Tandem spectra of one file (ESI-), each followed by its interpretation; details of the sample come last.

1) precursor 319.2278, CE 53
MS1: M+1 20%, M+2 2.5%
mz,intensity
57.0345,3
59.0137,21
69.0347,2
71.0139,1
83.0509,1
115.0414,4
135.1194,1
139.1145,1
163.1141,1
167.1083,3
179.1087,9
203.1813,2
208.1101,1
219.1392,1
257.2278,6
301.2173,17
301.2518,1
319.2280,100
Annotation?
C20H32O3, [M-H]-: FA 20:4;O or an isomer (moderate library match). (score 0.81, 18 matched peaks). Elutes at 55 s.
Assigned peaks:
- m/z 57.0345 C3H5O-
- m/z 59.0137 C2H3O2-
- m/z 69.0347 C4H5O-
- m/z 71.0139 C3H3O2-
- m/z 83.0509 C5H7O-
- m/z 163.1141 C11H15O- loss of C9H16O2
- m/z 179.1087 C11H15O2- loss of C9H16O
- m/z 203.1813 C15H23- loss of C5H8O3
- m/z 257.2278 C19H29- loss of CH2O3
- m/z 301.2173 C20H29O2- loss of H2O
- m/z 319.2280 C20H31O3- precursor

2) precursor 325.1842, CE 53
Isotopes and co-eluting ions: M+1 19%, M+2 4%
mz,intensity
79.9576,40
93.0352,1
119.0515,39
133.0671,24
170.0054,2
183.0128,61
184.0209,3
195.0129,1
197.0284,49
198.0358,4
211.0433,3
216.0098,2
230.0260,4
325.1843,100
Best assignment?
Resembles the [M-H]- spectrum of C11-LAS (CCCCCCC(CCCC)c1ccc(S(=O)(=O)O)cc1, m/z 311.1686); the precursor differs by +CH2. Formula C18H30O3S, [M-H]-. Suggests one more CH2 (methylated form or homolog). The link is tentative. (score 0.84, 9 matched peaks). Elutes at 58 s.
Assigned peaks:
- m/z 93.0352 C6H5O-
- m/z 119.0515 C8H7O-
- m/z 133.0671 C9H9O- loss of C9H20O2S
- m/z 183.0128 C8H7O3S- loss of C10H22
- m/z 197.0284 C9H9O3S- loss of C9H20
- m/z 211.0433 C10H11O3S- loss of C8H18
- m/z 325.1843 C18H29O3S- precursor

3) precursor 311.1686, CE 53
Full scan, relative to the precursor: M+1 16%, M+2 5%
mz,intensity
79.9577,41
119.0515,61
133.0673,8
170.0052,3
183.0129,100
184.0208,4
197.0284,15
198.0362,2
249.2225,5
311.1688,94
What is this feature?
Ion C17H27O3S-, likely [M-H]- of C17H28O3S; structure open. Elutes at 59 s.
Ranked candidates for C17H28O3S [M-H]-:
- 4-undecan-3-ylbenzenesulfonic acid, CCCCCCCCC(CC)c1ccc(S(=O)(=O)O)cc1 0.13
- 4-undecan-6-ylbenzenesulfonic acid, CCCCCC(CCCCC)c1ccc(S(=O)(=O)O)cc1 0.11
- C11-LAS, CCCCCCC(CCCC)c1ccc(S(=O)(=O)O)cc1 0.07
- 4-undecan-2-ylbenzenesulfonic acid, CCCCCCCCCC(C)c1ccc(S(=O)(=O)O)cc1 0.07
- other 0.62
Assigned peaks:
- m/z 119.0515 C8H7O- loss of C9H20O2S
- m/z 183.0129 C8H7O3S- loss of C9H20
- m/z 197.0284 C9H9O3S- loss of C8H18
- m/z 311.1688 C17H27O3S- precursor

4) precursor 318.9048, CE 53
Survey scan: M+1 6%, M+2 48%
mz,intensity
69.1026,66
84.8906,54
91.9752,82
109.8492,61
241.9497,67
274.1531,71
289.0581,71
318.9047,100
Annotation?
No confident match or formula. Elutes at 62 s.

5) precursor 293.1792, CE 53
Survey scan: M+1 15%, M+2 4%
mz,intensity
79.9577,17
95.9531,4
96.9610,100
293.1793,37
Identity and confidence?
Ion C14H29O4S-, likely [M-H]- of C14H30O4S; structure open. Class: Organic sulfuric acids and derivatives. Elutes at 52 s.
Ranked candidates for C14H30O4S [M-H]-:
- Myristyl sulfate, CCCCCCCCCCCCCCOS(=O)(=O)O 0.30
- sodium-tetradecyl-sulfate, CCCCC(CC)CCC(CC(C)C)OS(=O)(=O)O 0.14
- other 0.56
Assigned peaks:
- m/z 96.9610 HO4S- loss of C14H28
- m/z 293.1793 C14H29O4S- precursor

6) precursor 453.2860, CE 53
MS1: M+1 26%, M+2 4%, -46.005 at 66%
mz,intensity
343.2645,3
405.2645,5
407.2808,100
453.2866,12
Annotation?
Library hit: cholic acid; C24H40O5; [M+HCOO]-; C(CC(=O)O)C(C)C1CCC2C3C(O)CC4CC(O)CCC4(C)C3CC(O)C12C. Elutes at 62 s.
Assigned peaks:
- m/z 343.2645 C23H35O2- loss of C2H6O5
- m/z 407.2808 C24H39O5- loss of CH2O2
- m/z 453.2866 C25H41O7- precursor

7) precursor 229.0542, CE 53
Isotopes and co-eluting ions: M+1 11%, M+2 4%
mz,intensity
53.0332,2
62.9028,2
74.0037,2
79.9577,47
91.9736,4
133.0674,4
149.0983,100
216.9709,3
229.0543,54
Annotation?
Ion C10H13O4S-, likely [M-H]- of C10H14O4S; structure open. Elutes at 52 s.
Ranked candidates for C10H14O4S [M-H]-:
- thymol sulfate, Cc1ccc(C(C)C)c(OS(=O)(=O)O)c1 0.07
- (4-tert-butylphenyl) hydrogen sulfate, CC(C)(C)c1ccc(OS(=O)(=O)O)cc1 (in silico) 0.03
- other 0.90
Assigned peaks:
- m/z 149.0983 C10H13O- loss of SO3
- m/z 229.0543 C10H13O4S- precursor

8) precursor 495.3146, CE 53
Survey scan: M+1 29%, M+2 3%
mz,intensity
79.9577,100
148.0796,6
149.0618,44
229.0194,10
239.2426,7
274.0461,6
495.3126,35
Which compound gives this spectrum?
Ion C28H47O5S-, likely [M-H]- of C28H48O5S; structure open. Elutes at 45 s.
Assigned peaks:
- m/z 149.0618 C9H9O2-
- m/z 495.3126 C28H47O5S- precursor

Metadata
Source: Rattus norvegicus
MS platform: Thermo Q Exactive Orbitrap
Time: 3 weeks treatment
Material: serum
Treatment: vehicle (saline)
Health: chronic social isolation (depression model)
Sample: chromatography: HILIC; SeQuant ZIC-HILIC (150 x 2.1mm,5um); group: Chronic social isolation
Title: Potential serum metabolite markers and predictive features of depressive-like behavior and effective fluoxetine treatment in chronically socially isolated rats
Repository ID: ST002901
